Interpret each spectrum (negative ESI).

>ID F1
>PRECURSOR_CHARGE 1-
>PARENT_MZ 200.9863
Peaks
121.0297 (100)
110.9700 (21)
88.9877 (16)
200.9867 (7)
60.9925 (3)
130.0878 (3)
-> C7H5O5S-; most likely C7H6O5S as [M-H]-. No structure assigned. Confidence 0.99. tR 7.8 min. Energy setting: 40.
Peak formulas, by exact mass: 88.9877 C2HO4- | 121.0297 C7H5O2- (loss of SO3) | 200.9867 C7H5O5S- (precursor)
Ranked candidates for C7H6O5S [M-H]-: benzoic acid sulfate, O=C(OS(=O)(=O)O)c1ccccc1 13% | O=Cc1cccc(OS(=O)(=O)O)c1 4% | none of these 83%

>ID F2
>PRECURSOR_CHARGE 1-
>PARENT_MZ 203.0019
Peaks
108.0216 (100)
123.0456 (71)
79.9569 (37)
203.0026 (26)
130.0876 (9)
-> C7H7O5S-; most likely C7H8O5S as [M-H]-. No structure assigned. Likely class: Organic sulfuric acids and derivatives. Confidence 0.92. tR 7.8 min. Energy setting: 40.
Peak formulas, by exact mass: 108.0216 C6H4O2-• | 123.0456 C7H7O2- (loss of SO3) | 203.0026 C7H7O5S- (precursor)
Ranked candidates for C7H8O5S [M-H]-: 2-Methoxyphenol sulfate, COc1ccccc1OS(=O)(=O)O 26% | 3-Methoxyphenol sulfate, COc1cccc(OS(=O)(=O)O)c1 7% | none of these 67%

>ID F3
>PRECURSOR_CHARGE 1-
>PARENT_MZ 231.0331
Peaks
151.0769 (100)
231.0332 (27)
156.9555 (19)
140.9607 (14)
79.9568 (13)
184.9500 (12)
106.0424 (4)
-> C9H11O5S-; most likely C9H12O5S as [M-H]-. No structure assigned. Likely class: Organic sulfuric acids and derivatives. Confidence 0.99. tR 7.8 min. Energy setting: 40.
Peak formulas, by exact mass: 151.0769 C9H11O2- (loss of SO3) | 231.0332 C9H11O5S- (precursor)

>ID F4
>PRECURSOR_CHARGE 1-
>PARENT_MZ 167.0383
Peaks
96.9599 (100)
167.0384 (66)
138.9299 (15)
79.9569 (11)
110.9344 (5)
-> C5H11O4S-; most likely C5H12O4S as [M-H]-. No structure assigned. Likely class: Organic sulfuric acids and derivatives. Confidence 0.99. tR 7.8 min. Energy setting: 40.
Peak formulas, by exact mass: 96.9599 HO4S- (loss of C5H10) | 167.0384 C5H11O4S- (precursor)
Ranked candidates for C5H12O4S [M-H]-: 1-pentanol sulfate, CCCCCOS(=O)(=O)O 13% | none of these 87%

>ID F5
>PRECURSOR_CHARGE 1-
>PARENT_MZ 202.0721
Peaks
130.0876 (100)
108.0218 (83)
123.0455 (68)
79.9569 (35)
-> C8H12NO5-; most likely C8H13NO5 as [M-H]-. No structure assigned. Likely class: Carboxylic acids and derivatives. Confidence 0.79. tR 7.8 min. Energy setting: 40.
Peak formulas, by exact mass: 108.0218 C6H4O2-• | 123.0455 C7H7O2- (loss of CH5NO3) | 130.0876 C6H12NO2- (loss of C2O3)

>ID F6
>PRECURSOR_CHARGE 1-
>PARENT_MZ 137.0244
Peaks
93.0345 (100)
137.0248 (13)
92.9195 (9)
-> C7H5O3-; most likely C7H6O3 as [M-H]-. No structure assigned. Confidence 0.99. tR 7.9 min. Energy setting: 40.
Peak formulas, by exact mass: 93.0345 C6H5O- (loss of CO2) | 137.0248 C7H5O3- (precursor)
Ranked candidates for C7H6O3 [M-H]-: Salicylic acid, O=C(O)c1ccccc1O 19% | 4-Hydroxybenzoic acid, O=C(O)c1ccc(O)cc1 19% | 3-hydroxybenzoic acid, O=C(O)c1cccc(O)c1 5% | none of these 57%

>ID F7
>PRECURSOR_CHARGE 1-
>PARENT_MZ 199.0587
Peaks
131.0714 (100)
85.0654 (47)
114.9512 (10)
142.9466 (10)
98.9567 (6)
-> The ion is C7H12NaO5-. This ion alone may not settle the call. Confidence 0.92. tR 8.0 min. Energy setting: 40.
Peak formulas, by exact mass: 85.0654 C5H9O- | 131.0714 C6H11O3- (loss of CHNaO2)

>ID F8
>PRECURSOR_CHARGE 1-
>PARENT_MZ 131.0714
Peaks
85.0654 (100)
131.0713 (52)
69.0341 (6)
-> The ion is C6H11O3-. Likely class: Fatty Acyls. Confidence 1.00. tR 8.0 min. Energy setting: 40.
Peak formulas, by exact mass: 69.0341 C4H5O- (loss of C2H6O2) | 85.0654 C5H9O- (loss of CH2O2) | 131.0713 C6H11O3- (precursor)

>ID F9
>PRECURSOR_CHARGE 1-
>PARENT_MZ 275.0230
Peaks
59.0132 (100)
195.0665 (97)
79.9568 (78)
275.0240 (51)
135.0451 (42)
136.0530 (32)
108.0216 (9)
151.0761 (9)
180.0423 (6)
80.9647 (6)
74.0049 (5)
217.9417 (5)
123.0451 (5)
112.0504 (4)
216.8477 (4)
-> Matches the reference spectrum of Dihydro-ferulic acid sulfate. Formula C10H12O7S, ion [M-H]-, structure COc1cc(CCC(=O)O)ccc1OS(=O)(=O)O. Class: Phenylpropanoids and polyketides > Phenylpropanoic acids. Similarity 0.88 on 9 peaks. tR 8.1 min. Energy setting: 40.
Peak formulas, by exact mass: 59.0132 C2H3O2- acetate or sugar cross-ring ion | 80.9647 HO3S- | 123.0451 C7H7O2- | 135.0451 C8H7O2- | 136.0530 C8H8O2-• | 151.0761 C9H11O2- | 195.0665 C10H11O4- (piece *Oc1ccc(CCC(=O)O)cc1OC) | 275.0240 C10H11O7S- (precursor)

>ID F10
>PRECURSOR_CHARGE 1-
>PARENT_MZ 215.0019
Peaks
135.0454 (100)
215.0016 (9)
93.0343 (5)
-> C8H7O5S-; most likely C8H8O5S as [M-H]-. No structure assigned. Confidence 0.84. tR 8.1 min. Energy setting: 40.
Peak formulas, by exact mass: 93.0343 C6H5O- | 135.0454 C8H7O2- (loss of SO3) | 215.0016 C8H7O5S- (precursor)

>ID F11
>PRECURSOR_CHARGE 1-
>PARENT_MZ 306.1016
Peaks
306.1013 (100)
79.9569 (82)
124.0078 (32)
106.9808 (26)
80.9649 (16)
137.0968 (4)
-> C12H20NO6S-; most likely C12H21NO6S as [M-H]-. No structure assigned. Confidence 0.95. tR 8.2 min. Energy setting: 40.
Peak formulas, by exact mass: 80.9649 HO3S- | 106.9808 C2H3O3S- | 124.0078 C2H6NO3S- | 137.0968 C9H13O- | 306.1013 C12H20NO6S- (precursor)

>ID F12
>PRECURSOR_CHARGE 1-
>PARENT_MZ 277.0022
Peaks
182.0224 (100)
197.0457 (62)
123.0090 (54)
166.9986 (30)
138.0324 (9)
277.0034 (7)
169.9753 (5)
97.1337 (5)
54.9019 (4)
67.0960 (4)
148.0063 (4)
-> The ion is C9H9O8S-. Likely class: Benzene and substituted derivatives. Confidence 1.00. tR 8.2 min. Energy setting: 40.
Peak formulas, by exact mass: 182.0224 C8H6O5-• | 197.0457 C9H9O5- (loss of SO3) | 277.0034 C9H9O8S- (precursor)

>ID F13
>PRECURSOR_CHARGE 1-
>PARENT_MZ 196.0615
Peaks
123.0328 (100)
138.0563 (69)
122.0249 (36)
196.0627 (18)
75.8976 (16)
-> The ion is C9H10NO4-. Confidence 0.98. tR 8.2 min. Energy setting: 40.
Peak formulas, by exact mass: 122.0249 C6H4NO2- (loss of C3H6O2) | 123.0328 C6H5NO2-• | 138.0563 C7H8NO2- (loss of C2H2O2) | 196.0627 C9H10NO4- (precursor)

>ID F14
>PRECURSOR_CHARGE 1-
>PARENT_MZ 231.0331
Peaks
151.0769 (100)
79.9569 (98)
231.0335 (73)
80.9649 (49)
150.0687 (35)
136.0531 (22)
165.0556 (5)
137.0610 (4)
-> The ion is C9H11O5S-. Confidence 1.00. tR 8.2 min. Energy setting: 40.
Peak formulas, by exact mass: 80.9649 HO3S- | 136.0531 C8H8O2-• | 150.0687 C9H10O2-• | 151.0769 C9H11O2- (loss of SO3) | 165.0556 C9H9O3- (loss of H2O2S) | 231.0335 C9H11O5S- (precursor)

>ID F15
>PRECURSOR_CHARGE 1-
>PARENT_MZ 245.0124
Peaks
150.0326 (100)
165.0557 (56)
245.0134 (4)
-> C9H9O6S-; most likely C9H10O6S as [M-H]-. No structure assigned. Confidence 0.97. tR 8.4 min. Energy setting: 40.
Peak formulas, by exact mass: 150.0326 C8H6O3-• | 165.0557 C9H9O3- (loss of SO3) | 245.0134 C9H9O6S- (precursor)
Ranked candidates for C9H10O6S [M-H]-: COc1cc(C(C)=O)ccc1OS(=O)(=O)O (in silico) 13% | Paeonol sulfate, COc1ccc(C(C)=O)c(OS(=O)(=O)O)c1 5% | none of these 82%

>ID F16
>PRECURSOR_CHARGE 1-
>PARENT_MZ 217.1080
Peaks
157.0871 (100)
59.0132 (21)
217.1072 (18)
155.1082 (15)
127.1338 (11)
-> The ion is C10H17O5-. Confidence 1.00. tR 8.4 min. Energy setting: 40.
Peak formulas, by exact mass: 59.0132 C2H3O2- | 155.1082 C9H15O2- (loss of CH2O3) | 157.0871 C8H13O3- (loss of C2H4O2) | 217.1072 C10H17O5- (precursor)

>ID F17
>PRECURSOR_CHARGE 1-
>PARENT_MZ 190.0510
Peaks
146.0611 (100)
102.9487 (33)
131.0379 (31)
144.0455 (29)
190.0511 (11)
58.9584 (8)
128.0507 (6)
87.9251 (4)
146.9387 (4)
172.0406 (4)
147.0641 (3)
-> The ion is C10H8NO3-. Likely class: Indoles and derivatives. Confidence 1.00. tR 8.5 min. Energy setting: 40.
Peak formulas, by exact mass: 128.0507 C9H6N- (loss of CH2O3) | 131.0379 C8H5NO-• | 144.0455 C9H6NO- (loss of CH2O2) | 146.0611 C9H8NO- (loss of CO2) | 190.0511 C10H8NO3- (precursor)

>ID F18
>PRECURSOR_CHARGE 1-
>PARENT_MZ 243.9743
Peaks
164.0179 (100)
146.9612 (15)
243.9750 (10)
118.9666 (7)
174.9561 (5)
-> C8H6NO4S2-; most likely C8H7NO4S2 as [M-H]-. No structure assigned. Likely class: Organic sulfuric acids and derivatives. Confidence 0.97. tR 8.5 min. Energy setting: 40.
Peak formulas, by exact mass: 164.0179 C8H6NOS- (loss of SO3) | 243.9750 C8H6NO4S2- (precursor)

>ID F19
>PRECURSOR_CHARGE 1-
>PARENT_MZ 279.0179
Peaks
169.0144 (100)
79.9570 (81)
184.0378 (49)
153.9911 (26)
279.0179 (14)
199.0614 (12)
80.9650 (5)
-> C9H11O8S-; most likely C9H12O8S as [M-H]-. No structure assigned. Likely class: Organic sulfuric acids and derivatives. Confidence 0.99. tR 8.5 min. Energy setting: 40.
Peak formulas, by exact mass: 80.9650 HO3S- | 169.0144 C7H5O5- | 184.0378 C8H8O5-• | 199.0614 C9H11O5- (loss of SO3) | 279.0179 C9H11O8S- (precursor)

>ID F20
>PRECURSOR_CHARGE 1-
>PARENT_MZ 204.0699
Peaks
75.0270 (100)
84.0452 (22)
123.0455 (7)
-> The ion is C8H14NO3S-. Likely class: Carboxylic acids and derivatives. Confidence 1.00. tR 8.5 min. Energy setting: 40.
Peak formulas, by exact mass: 75.0270 C3H7S- | 84.0452 C4H6NO- | 123.0455 C7H7O2- (loss of CH7NOS)

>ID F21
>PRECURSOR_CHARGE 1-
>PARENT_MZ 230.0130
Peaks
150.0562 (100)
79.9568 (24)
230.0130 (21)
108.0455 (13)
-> C8H8NO5S-; most likely C8H9NO5S as [M-H]-. No structure assigned. Confidence 0.98. tR 8.5 min. Energy setting: 40.
Peak formulas, by exact mass: 108.0455 C6H6NO- | 150.0562 C8H8NO2- (loss of SO3) | 230.0130 C8H8NO5S- (precursor)
Ranked candidates for C8H9NO5S [M-H]-: Paracetamol sulfate, CC(=O)Nc1ccc(OS(=O)(=O)O)cc1 16% | none of these 84%

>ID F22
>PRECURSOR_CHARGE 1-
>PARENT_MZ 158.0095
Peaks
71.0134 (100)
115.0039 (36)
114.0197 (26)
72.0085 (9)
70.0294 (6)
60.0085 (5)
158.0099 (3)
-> C5H4NO5-; most likely C5H5NO5 as [M-H]-. No structure assigned. Likely class: Carboxylic acids and derivatives. Confidence 0.97. tR 8.5 min. Energy setting: 40.
Peak formulas, by exact mass: 60.0085 CH2NO2- (loss of C4H2O3) | 70.0294 C3H4NO- (loss of C2O4) | 71.0134 C3H3O2- (loss of C2HNO3) | 72.0085 C2H2NO2- (loss of C3H2O3) | 114.0197 C4H4NO3- (loss of CO2) | 115.0039 C4H3O4- (loss of HNCO) | 158.0099 C5H4NO5- (precursor)
Ranked candidates for C5H5NO5 [M-H]-: 2-(2,5-dioxo-1,3-oxazolidin-4-yl)acetic acid, O=C(O)CC1NC(=O)OC1=O 14% | O=C1CC(C(=O)O)NC(=O)O1 (in silico) 13% | 2-isocyanatobutanedioic acid, O=C=NC(CC(=O)O)C(=O)O 10% | [(3S)-2,5-dioxooxolan-3-yl]carbamic acid, O=C(O)NC1CC(=O)OC1=O 5% | 5-amino-1,3-dioxepane-2,4,7-trione, NC1CC(=O)OC(=O)OC1=O 4% | none of these 54%

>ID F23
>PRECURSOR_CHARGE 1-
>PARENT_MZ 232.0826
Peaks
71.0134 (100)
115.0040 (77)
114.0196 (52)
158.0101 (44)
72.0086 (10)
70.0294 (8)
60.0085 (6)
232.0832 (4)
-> C9H14NO6-; most likely C9H15NO6 as [M-H]-. No structure assigned. Likely class: Carboxylic acids and derivatives. Confidence 1.00. tR 8.5 min. Energy setting: 40.
Peak formulas, by exact mass: 60.0085 CH2NO2- | 70.0294 C3H4NO- | 71.0134 C3H3O2- | 72.0086 C2H2NO2- | 114.0196 C4H4NO3- | 115.0040 C4H3O4- | 158.0101 C5H4NO5- (loss of C4H10O) | 232.0832 C9H14NO6- (precursor)
Ranked candidates for C9H15NO6 [M-H]-: Nalpha-(tert-butoxycarbonyl)-l-aspartic acid, CC(C)(C)OC(=O)NC(CC(=O)O)C(=O)O 39% | none of these 61%

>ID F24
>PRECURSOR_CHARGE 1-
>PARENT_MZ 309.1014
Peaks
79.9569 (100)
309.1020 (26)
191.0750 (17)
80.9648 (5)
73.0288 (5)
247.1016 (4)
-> C12H21O7S-; most likely C12H22O7S as [M-H]-. No structure assigned. Confidence 0.99. tR 8.5 min. Energy setting: 40.
Peak formulas, by exact mass: 73.0288 C3H5O2- | 80.9648 HO3S- | 191.0750 C8H15O3S- | 309.1020 C12H21O7S- (precursor)

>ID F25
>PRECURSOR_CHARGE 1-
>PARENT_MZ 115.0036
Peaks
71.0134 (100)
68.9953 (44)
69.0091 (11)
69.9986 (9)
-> The ion is C4H3O4-. Confidence 1.00. tR 8.5 min. Energy setting: 40.
Peak formulas, by exact mass: 71.0134 C3H3O2- (loss of CO2)

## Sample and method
Sample origin: Canis lupus familiaris
Acquired on: Thermo Q Exactive Orbitrap
This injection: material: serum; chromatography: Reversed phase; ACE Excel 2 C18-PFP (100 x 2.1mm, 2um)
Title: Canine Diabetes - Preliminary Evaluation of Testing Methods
